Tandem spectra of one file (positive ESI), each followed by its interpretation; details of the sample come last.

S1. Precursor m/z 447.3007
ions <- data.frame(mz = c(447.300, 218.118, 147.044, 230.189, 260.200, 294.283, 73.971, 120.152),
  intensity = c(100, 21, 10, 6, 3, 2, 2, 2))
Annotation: Ion formula C29H39N2O2+; adduct and structure open. RT = 6.4 min.
Peak assignments: 447.300: precursor | 260.200: C17H26NO+ (C12H13NO lost) | 218.118: C13H16NO2+ | 147.044: C9H7O2+

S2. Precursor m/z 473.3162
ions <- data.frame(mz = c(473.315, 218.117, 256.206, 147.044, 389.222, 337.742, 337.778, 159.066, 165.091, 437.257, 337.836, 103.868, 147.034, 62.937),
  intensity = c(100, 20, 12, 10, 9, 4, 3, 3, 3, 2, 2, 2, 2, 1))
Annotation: No confident match or formula. RT = 6.4 min

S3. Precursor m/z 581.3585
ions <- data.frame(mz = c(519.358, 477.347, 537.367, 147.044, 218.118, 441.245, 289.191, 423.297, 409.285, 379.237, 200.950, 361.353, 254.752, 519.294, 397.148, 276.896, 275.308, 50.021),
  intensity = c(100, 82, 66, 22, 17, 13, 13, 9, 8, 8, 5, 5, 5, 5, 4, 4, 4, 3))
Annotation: No confident match or formula. RT = 6.5 min

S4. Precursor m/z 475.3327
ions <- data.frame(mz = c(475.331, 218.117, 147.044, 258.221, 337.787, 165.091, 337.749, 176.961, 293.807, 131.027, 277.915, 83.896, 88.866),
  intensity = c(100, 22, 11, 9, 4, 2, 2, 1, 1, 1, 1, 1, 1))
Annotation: No annotation. RT = 6.5 min

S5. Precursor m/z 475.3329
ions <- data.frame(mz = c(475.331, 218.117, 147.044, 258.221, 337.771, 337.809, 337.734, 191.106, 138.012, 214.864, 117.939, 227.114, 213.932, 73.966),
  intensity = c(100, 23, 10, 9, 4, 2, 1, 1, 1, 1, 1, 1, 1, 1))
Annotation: Unknown. RT = 6.5 min

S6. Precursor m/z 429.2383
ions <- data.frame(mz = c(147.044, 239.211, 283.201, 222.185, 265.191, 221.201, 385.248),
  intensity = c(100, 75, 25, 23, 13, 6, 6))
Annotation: C24H33N2O5+ fits the precursor and fragments; [M+H]+ of C24H32N2O5. Structure not assigned. RT = 6.6 min.
Peak assignments: 385.248: C23H33N2O3+ (CO2 lost) | 283.201: C15H27N2O3+ (C9H6O2 lost) | 265.191: C15H25N2O2+ (C9H8O3 lost) | 239.211: C14H27N2O+ (C10H6O4 lost) | 222.185: C14H24NO+ | 221.201: C14H25N2+ | 147.044: C9H7O2+

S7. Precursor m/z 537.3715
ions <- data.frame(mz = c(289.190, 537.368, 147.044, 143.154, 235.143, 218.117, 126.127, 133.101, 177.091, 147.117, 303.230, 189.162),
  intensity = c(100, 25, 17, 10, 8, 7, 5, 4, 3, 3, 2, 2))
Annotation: Unassigned. RT = 6.6 min

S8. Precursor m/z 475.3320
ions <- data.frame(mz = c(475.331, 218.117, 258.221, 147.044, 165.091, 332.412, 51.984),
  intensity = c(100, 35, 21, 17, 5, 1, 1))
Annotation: Not annotated. RT = 6.6 min

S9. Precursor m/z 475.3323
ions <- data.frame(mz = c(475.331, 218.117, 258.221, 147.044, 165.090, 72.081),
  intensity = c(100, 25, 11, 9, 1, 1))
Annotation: Unassigned. RT = 6.7 min

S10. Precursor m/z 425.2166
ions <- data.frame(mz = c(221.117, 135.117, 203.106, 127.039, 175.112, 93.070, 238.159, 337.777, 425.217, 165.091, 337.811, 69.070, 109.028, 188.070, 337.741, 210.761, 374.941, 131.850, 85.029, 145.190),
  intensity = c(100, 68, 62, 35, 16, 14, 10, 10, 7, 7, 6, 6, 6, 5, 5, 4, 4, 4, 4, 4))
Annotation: Ion formula C22H33O8+; adduct and structure open. RT = 6.7 min.
Peak assignments: 425.217: precursor | 221.117: C13H17O3+ | 203.106: C13H15O2+ | 175.112: C12H15O+ | 165.091: C10H13O2+ | 135.117: C10H15+ | 127.039: C6H7O3+ | 109.028: C6H5O2+ | 93.070: C7H9+ | 85.029: C4H5O2+ | 69.070: C5H9+

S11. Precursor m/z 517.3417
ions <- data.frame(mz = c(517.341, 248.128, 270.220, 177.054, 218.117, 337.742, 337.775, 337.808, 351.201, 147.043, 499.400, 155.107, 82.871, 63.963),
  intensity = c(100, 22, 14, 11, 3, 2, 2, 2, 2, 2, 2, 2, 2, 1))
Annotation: No confident match or formula. RT = 6.7 min

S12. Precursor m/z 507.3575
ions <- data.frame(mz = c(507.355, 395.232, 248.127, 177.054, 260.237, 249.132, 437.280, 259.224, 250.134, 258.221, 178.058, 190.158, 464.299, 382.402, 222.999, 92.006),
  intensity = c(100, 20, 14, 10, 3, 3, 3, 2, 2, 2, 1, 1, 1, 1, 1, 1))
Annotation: No confident match or formula. RT = 6.8 min

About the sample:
Species: Citrus limonia
Mass spectrometer: Orbitrap Fusion
Sample: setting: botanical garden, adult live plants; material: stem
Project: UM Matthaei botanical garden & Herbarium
